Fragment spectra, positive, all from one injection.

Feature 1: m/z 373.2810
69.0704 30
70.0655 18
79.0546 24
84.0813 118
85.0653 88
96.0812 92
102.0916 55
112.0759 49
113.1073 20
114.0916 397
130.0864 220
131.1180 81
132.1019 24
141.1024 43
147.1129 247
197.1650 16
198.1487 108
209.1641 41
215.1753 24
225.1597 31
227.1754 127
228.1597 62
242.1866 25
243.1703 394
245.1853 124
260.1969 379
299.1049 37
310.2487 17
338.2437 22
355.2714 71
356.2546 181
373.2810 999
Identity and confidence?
Likely formula C18H36N4O4 ([M+H]+, ion C18H37N4O4+). Class: Carboxylic acids and derivatives. Confidence 0.99. RT = 81 s.
Peaks: 373.2810 = precursor | 356.2546 = C18H34N3O4+ (loss of NH3) | 355.2714 = C18H35N4O3+ (loss of H2O) | 260.1969 = C12H26N3O3+ (loss of C6H11NO) | 243.1703 = C12H23N2O3+ (loss of C6H14N2O) | 242.1866 = C12H24N3O2+ (loss of C6H13NO2) | 228.1597 = C12H22NO3+ (loss of C6H15N3O) | 227.1754 = C12H23N2O2+ (loss of C6H14N2O2) | 225.1597 = C12H21N2O2+ (loss of C6H16N2O2) | 215.1753 = C11H23N2O2+ (loss of C7H14N2O2) | 198.1487 = C11H20NO2+ (loss of C7H17N3O2) | 197.1650 = C11H21N2O+ (loss of C7H16N2O3) | 147.1129 = C6H15N2O2+ | 141.1024 = C7H13N2O+ | 132.1019 = C6H14NO2+ | 131.1180 = C6H15N2O+ | 130.0864 = C6H12NO2+ | 114.0916 = C6H12NO+ | 113.1073 = C6H13N2+ | 112.0759 = C6H10NO+ | 102.0916 = C5H12NO+ | 96.0812 = C6H10N+ | 85.0653 = C5H9O+ | 84.0813 = C5H10N+ | 79.0546 = C6H7+ | 70.0655 = C4H8N+ | 69.0704 = C5H9+

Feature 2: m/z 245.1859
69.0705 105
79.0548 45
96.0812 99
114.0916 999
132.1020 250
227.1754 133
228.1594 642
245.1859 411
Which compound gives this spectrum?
Composition C12H25N2O3+; not identified further. Class: Fatty Acyls. Confidence 1.00. RT = 83 s.
Peaks: 245.1859 = precursor | 228.1594 = C12H22NO3+ (loss of NH3) | 227.1754 = C12H23N2O2+ (loss of H2O) | 132.1020 = C6H14NO2+ (loss of C6H11NO) | 114.0916 = C6H12NO+ (loss of C6H13NO2) | 96.0812 = C6H10N+ (loss of C6H15NO3) | 79.0548 = C6H7+ (loss of C6H18N2O3) | 69.0705 = C5H9+ (loss of C7H16N2O3)

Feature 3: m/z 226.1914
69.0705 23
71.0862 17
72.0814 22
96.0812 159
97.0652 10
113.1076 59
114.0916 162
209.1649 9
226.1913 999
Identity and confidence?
Likely formula C12H23N3O ([M+H]+, ion C12H24N3O+). Confidence 0.76. RT = 83 s.
Peaks: 226.1913 = precursor | 209.1649 = C12H21N2O+ (loss of NH3) | 114.0916 = C6H12NO+ (loss of C6H12N2) | 113.1076 = C6H13N2+ (loss of C6H11NO) | 97.0652 = C6H9O+ (loss of C6H15N3) | 96.0812 = C6H10N+ (loss of C6H14N2O) | 72.0814 = C4H10N+ (loss of C8H14N2O) | 71.0862 = C5H11+ (loss of C7H13N3O) | 69.0705 = C5H9+ (loss of C7H15N3O)

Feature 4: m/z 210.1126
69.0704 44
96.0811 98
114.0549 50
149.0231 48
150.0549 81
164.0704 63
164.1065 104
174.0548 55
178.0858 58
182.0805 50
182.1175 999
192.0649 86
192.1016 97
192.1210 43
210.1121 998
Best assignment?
Composition C11H16NO3+; not identified further. Confidence 1.00. RT = 91 s.
Peaks: 210.1121 = precursor | 192.1016 = C11H14NO2+ (loss of H2O) | 182.1175 = C10H16NO2+ (loss of CO) | 164.1065 = C10H14NO+ (loss of CH2O2) | 164.0704 = C9H10NO2+ (loss of C2H6O) | 150.0549 = C8H8NO2+ (loss of C3H8O) | 114.0549 = C5H8NO2+ (loss of C6H8O) | 96.0811 = C6H10N+ (loss of C5H6O3) | 69.0704 = C5H9+ (loss of C6H7NO3)

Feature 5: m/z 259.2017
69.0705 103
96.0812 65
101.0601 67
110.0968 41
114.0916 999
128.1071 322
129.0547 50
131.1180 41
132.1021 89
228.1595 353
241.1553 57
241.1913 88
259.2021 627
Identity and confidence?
Likely formula C13H26N2O3 ([M+H]+, ion C13H27N2O3+). Class: Fatty Acyls. Confidence 0.99. RT = 91 s.
Peaks: 259.2021 = precursor | 241.1913 = C13H25N2O2+ (loss of H2O) | 228.1595 = C12H22NO3+ (loss of CH5N) | 132.1021 = C6H14NO2+ (loss of C7H13NO) | 131.1180 = C6H15N2O+ (loss of C7H12O2) | 129.0547 = C6H9O3+ (loss of C7H18N2) | 128.1071 = C7H14NO+ (loss of C6H13NO2) | 114.0916 = C6H12NO+ (loss of C7H15NO2) | 110.0968 = C7H12N+ (loss of C6H15NO3) | 101.0601 = C5H9O2+ (loss of C8H18N2O) | 96.0812 = C6H10N+ (loss of C7H17NO3) | 69.0705 = C5H9+ (loss of C8H18N2O3)

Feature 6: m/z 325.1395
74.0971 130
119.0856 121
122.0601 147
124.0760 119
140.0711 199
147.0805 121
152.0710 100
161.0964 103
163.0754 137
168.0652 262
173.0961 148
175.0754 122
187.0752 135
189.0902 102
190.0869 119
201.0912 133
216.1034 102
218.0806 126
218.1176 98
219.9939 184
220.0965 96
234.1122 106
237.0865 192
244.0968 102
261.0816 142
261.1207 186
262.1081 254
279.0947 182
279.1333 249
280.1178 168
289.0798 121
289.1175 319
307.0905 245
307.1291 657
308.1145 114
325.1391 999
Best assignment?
Composition C15H21N2O6+; not identified further. Confidence 0.99. RT = 92 s.
Peaks: 325.1391 = precursor | 308.1145 = C15H18NO6+ (loss of NH3) | 307.1291 = C15H19N2O5+ (loss of H2O) | 262.1081 = C14H16NO4+ (loss of CH5NO2) | 244.0968 = C14H14NO3+ (loss of CH7NO3) | 218.1176 = C13H16NO2+ (loss of C2H5NO4) | 216.1034 = C13H14NO2+ (loss of C2H7NO4) | 201.0912 = C13H13O2+ (loss of C2H8N2O4) | 190.0869 = C11H12NO2+ (loss of C4H9NO4) | 187.0752 = C12H11O2+ (loss of C3H10N2O4) | 175.0754 = C11H11O2+ (loss of C4H10N2O4) | 173.0961 = C12H13O+ (loss of C3H8N2O5) | 168.0652 = C8H10NO3+ (loss of C7H11NO3) | 163.0754 = C10H11O2+ (loss of C5H10N2O4) | 161.0964 = C11H13O+ (loss of C4H8N2O5) | 152.0710 = C8H10NO2+ (loss of C7H11NO4) | 147.0805 = C10H11O+ (loss of C5H10N2O5) | 140.0711 = C7H10NO2+ (loss of C8H11NO4) | 124.0760 = C7H10NO+ | 122.0601 = C7H8NO+ | 119.0856 = C9H11+ | 74.0971 = C4H12N+

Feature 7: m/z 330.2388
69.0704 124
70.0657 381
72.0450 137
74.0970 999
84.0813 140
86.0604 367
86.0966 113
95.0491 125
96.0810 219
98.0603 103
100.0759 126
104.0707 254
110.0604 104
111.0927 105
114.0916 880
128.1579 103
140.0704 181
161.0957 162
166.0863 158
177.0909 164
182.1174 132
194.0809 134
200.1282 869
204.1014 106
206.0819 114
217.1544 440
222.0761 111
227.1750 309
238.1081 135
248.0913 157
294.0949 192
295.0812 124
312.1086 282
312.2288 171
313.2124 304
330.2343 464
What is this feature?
Likely formula C16H31N3O4 ([M+H]+, ion C16H32N3O4+). Confidence 0.94. RT = 93 s.
Ranked candidates for C16H31N3O4 [M+H]+: NCCCCCC(=O)NCCCCCC(=O)NCCCC(=O)O (in silico), p=0.23 | something else, p=0.77
Peaks: 313.2124 = C16H29N2O4+ (loss of NH3) | 312.2288 = C16H30N3O3+ (loss of H2O) | 217.1544 = C10H21N2O3+ (loss of C6H11NO) | 200.1282 = C10H18NO3+ (loss of C6H14N2O) | 182.1174 = C10H16NO2+ (loss of C6H16N2O2) | 177.0909 = C11H13O2+ (loss of C5H19N3O2) | 166.0863 = C9H12NO2+ (loss of C7H20N2O2) | 161.0957 = C11H13O+ (loss of C5H19N3O3) | 140.0704 = C7H10NO2+ (loss of C9H22N2O2) | 114.0916 = C6H12NO+ | 111.0927 = C6H11N2+ | 110.0604 = C6H8NO+ | 104.0707 = C4H10NO2+ | 100.0759 = C5H10NO+ | 98.0603 = C5H8NO+ | 96.0810 = C6H10N+ | 95.0491 = C6H7O+ | 86.0966 = C5H12N+ | 86.0604 = C4H8NO+ | 84.0813 = C5H10N+ | 74.0970 = C4H12N+ | 72.0450 = C3H6NO+ | 70.0657 = C4H8N+ | 69.0704 = C5H9+

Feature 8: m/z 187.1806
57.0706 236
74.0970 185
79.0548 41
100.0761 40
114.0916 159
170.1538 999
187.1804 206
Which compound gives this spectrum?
Likely formula C10H22N2O ([M+H]+, ion C10H23N2O+). Confidence 0.98. RT = 94 s.
Peaks: 187.1804 = precursor | 170.1538 = C10H20NO+ (loss of NH3) | 114.0916 = C6H12NO+ (loss of C4H11N) | 100.0761 = C5H10NO+ (loss of C5H13N) | 79.0548 = C6H7+ (loss of C4H16N2O) | 74.0970 = C4H12N+ (loss of C6H11NO) | 57.0706 = C4H9+ (loss of C6H14N2O)

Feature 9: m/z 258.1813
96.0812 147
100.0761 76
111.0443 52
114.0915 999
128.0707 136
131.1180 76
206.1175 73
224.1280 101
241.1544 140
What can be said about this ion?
Composition C12H24N3O3+; not identified further. Class: Fatty Acyls. Confidence 1.00. RT = 95 s.
Peaks: 241.1544 = C12H21N2O3+ (loss of NH3) | 131.1180 = C6H15N2O+ (loss of C6H9NO2) | 128.0707 = C6H10NO2+ (loss of C6H14N2O) | 114.0915 = C6H12NO+ (loss of C6H12N2O2) | 111.0443 = C6H7O2+ (loss of C6H17N3O) | 100.0761 = C5H10NO+ (loss of C7H14N2O2) | 96.0812 = C6H10N+ (loss of C6H14N2O3)

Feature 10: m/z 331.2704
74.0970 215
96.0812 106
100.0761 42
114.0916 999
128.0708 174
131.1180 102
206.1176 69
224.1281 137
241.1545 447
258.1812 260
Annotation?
Composition C16H35N4O3+; not identified further. Another ion of the same compound would help confirm this. Confidence 0.92. RT = 95 s.
Peaks: 258.1812 = C12H24N3O3+ (loss of C4H11N) | 131.1180 = C6H15N2O+ | 128.0708 = C6H10NO2+ | 114.0916 = C6H12NO+ | 100.0761 = C5H10NO+ | 96.0812 = C6H10N+ | 74.0970 = C4H12N+

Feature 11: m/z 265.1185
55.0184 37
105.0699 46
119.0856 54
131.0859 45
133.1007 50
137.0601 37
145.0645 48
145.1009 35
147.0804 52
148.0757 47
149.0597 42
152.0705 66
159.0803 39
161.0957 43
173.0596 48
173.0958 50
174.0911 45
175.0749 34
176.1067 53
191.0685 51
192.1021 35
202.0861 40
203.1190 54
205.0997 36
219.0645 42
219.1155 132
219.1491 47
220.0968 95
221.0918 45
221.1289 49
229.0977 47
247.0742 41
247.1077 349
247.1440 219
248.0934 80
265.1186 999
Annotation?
Composition C13H17N2O4+; not identified further. Confidence 0.99. RT = 97 s.
Peaks: 265.1186 = precursor | 248.0934 = C13H14NO4+ (loss of NH3) | 247.1077 = C13H15N2O3+ (loss of H2O) | 229.0977 = C13H13N2O2+ (loss of 2 H2O) | 221.1289 = C12H17N2O2+ (loss of CO2) | 221.0918 = C11H13N2O3+ (loss of C2H4O) | 220.0968 = C12H14NO3+ (loss of CH3NO) | 203.1190 = C12H15N2O+ (loss of CH2O3) | 202.0861 = C12H12NO2+ (loss of CH5NO2) | 192.1021 = C11H14NO2+ (loss of C2H3NO2) | 176.1067 = C11H14NO+ (loss of C2H3NO3) | 175.0749 = C11H11O2+ (loss of C2H6N2O2) | 174.0911 = C11H12NO+ (loss of C2H5NO3) | 173.0958 = C12H13O+ (loss of CH4N2O3) | 173.0596 = C11H9O2+ (loss of C2H8N2O2) | 161.0957 = C11H13O+ (loss of C2H4N2O3) | 159.0803 = C11H11O+ (loss of C2H6N2O3) | 152.0705 = C8H10NO2+ (loss of C5H7NO2) | 149.0597 = C9H9O2+ (loss of C4H8N2O2) | 148.0757 = C9H10NO+ (loss of C4H7NO3) | 147.0804 = C10H11O+ (loss of C3H6N2O3) | 145.1009 = C11H13+ (loss of C2H4N2O4) | 145.0645 = C10H9O+ (loss of C3H8N2O3) | 137.0601 = C8H9O2+ (loss of C5H8N2O2) | 133.1007 = C10H13+ (loss of C3H4N2O4) | 131.0859 = C10H11+ (loss of C3H6N2O4) | 119.0856 = C9H11+ (loss of C4H6N2O4) | 105.0699 = C8H9+ (loss of C5H8N2O4) | 55.0184 = C3H3O+

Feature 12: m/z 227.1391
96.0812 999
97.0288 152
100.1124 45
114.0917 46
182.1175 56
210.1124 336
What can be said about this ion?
Composition C11H19N2O3+; not identified further. Confidence 0.99. RT = 97 s.
Peaks: 210.1124 = C11H16NO3+ (loss of NH3) | 182.1175 = C10H16NO2+ (loss of CH3NO) | 114.0917 = C6H12NO+ (loss of C5H7NO2) | 100.1124 = C6H14N+ (loss of C5H5NO3) | 97.0288 = C5H5O2+ (loss of C6H14N2O) | 96.0812 = C6H10N+ (loss of C5H9NO3)

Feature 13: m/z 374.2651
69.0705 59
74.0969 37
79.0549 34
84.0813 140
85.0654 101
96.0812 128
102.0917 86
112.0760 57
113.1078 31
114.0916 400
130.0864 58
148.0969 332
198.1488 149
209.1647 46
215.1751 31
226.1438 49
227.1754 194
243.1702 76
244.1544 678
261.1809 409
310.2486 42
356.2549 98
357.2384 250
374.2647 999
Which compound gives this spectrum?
Likely formula C18H35N3O5 ([M+H]+, ion C18H36N3O5+). Confidence 0.99. RT = 97 s.
Ranked candidates for C18H35N3O5 [M+H]+: NCCCCCC(=O)NCCCCCC(=O)NCCCCC(O)C(=O)O (in silico), p=0.14 | something else, p=0.86
Peaks: 374.2647 = precursor | 356.2549 = C18H34N3O4+ (loss of H2O) | 261.1809 = C12H25N2O4+ (loss of C6H11NO) | 244.1544 = C12H22NO4+ (loss of C6H14N2O) | 243.1702 = C12H23N2O3+ (loss of C6H13NO2) | 227.1754 = C12H23N2O2+ (loss of C6H13NO3) | 226.1438 = C12H20NO3+ (loss of C6H16N2O2) | 209.1647 = C12H21N2O+ (loss of C6H15NO4) | 198.1488 = C11H20NO2+ (loss of C7H16N2O3) | 148.0969 = C6H14NO3+ | 130.0864 = C6H12NO2+ | 114.0916 = C6H12NO+ | 113.1078 = C6H13N2+ | 112.0760 = C6H10NO+ | 102.0917 = C5H12NO+ | 96.0812 = C6H10N+ | 85.0654 = C5H9O+ | 84.0813 = C5H10N+ | 79.0549 = C6H7+ | 74.0969 = C4H12N+ | 69.0705 = C5H9+

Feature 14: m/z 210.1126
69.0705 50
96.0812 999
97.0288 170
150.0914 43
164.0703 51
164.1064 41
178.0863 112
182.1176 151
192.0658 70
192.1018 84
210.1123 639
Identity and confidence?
Composition C11H16NO3+; not identified further. Confidence 0.99. RT = 98 s.
Peaks: 210.1123 = precursor | 192.1018 = C11H14NO2+ (loss of H2O) | 182.1176 = C10H16NO2+ (loss of CO) | 178.0863 = C10H12NO2+ (loss of CH4O) | 164.0703 = C9H10NO2+ (loss of C2H6O) | 150.0914 = C9H12NO+ (loss of C2H4O2) | 97.0288 = C5H5O2+ (loss of C6H11NO) | 96.0812 = C6H10N+ (loss of C5H6O3) | 69.0705 = C5H9+ (loss of C6H7NO3)

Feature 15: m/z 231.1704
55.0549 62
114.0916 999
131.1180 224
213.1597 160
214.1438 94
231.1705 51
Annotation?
Composition C11H23N2O3+; not identified further. Confidence 0.96. RT = 100 s.
Peaks: 231.1705 = precursor | 214.1438 = C11H20NO3+ (loss of NH3) | 213.1597 = C11H21N2O2+ (loss of H2O) | 131.1180 = C6H15N2O+ (loss of C5H8O2) | 114.0916 = C6H12NO+ (loss of C5H11NO2) | 55.0549 = C4H7+ (loss of C7H16N2O3)

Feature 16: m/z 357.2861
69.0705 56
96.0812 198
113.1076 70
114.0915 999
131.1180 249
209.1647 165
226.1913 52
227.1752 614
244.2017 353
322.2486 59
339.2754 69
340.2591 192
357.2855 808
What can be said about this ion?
Likely formula C18H36N4O3 ([M+H]+, ion C18H37N4O3+). Confidence 0.99. RT = 101 s.
Ranked candidates for C18H36N4O3 [M+H]+: NCCCCCC(=O)NCCCCCC(=O)NCCCCCC(N)=O (in silico), p=0.21 | something else, p=0.79
Peaks: 357.2855 = precursor | 227.1752 = C12H23N2O2+ (loss of C6H14N2O) | 226.1913 = C12H24N3O+ (loss of C6H13NO2) | 209.1647 = C12H21N2O+ (loss of C6H16N2O2) | 131.1180 = C6H15N2O+ | 114.0915 = C6H12NO+ | 113.1076 = C6H13N2+ | 96.0812 = C6H10N+ | 69.0705 = C5H9+

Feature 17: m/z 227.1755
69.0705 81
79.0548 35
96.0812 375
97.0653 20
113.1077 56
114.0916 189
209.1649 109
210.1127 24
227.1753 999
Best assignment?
Composition C12H23N2O2+; not identified further. Confidence 0.99. RT = 102 s.
Peaks: 227.1753 = precursor | 209.1649 = C12H21N2O+ (loss of H2O) | 114.0916 = C6H12NO+ (loss of C6H11NO) | 113.1077 = C6H13N2+ (loss of C6H10O2) | 97.0653 = C6H9O+ (loss of C6H14N2O) | 96.0812 = C6H10N+ (loss of C6H13NO2) | 79.0548 = C6H7+ (loss of C6H16N2O2) | 69.0705 = C5H9+ (loss of C7H14N2O2)

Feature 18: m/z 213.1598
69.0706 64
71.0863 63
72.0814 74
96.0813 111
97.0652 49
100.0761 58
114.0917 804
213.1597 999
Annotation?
Composition C11H21N2O2+; not identified further. Confidence 0.99. RT = 102 s.
Peaks: 213.1597 = precursor | 114.0917 = C6H12NO+ (loss of C5H9NO) | 100.0761 = C5H10NO+ (loss of C6H11NO) | 97.0652 = C6H9O+ (loss of C5H12N2O) | 96.0813 = C6H10N+ (loss of C5H11NO2) | 72.0814 = C4H10N+ (loss of C7H11NO2) | 71.0863 = C5H11+ (loss of C6H10N2O2) | 69.0706 = C5H9+ (loss of C6H12N2O2)

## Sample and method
Source given for the study: environmental samples
Acquired on: Q Exactive
Material: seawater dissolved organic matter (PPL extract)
Setting: shipboard incubation experiment
Method: LC-MS/MS positive mode, Q Exactive
Study: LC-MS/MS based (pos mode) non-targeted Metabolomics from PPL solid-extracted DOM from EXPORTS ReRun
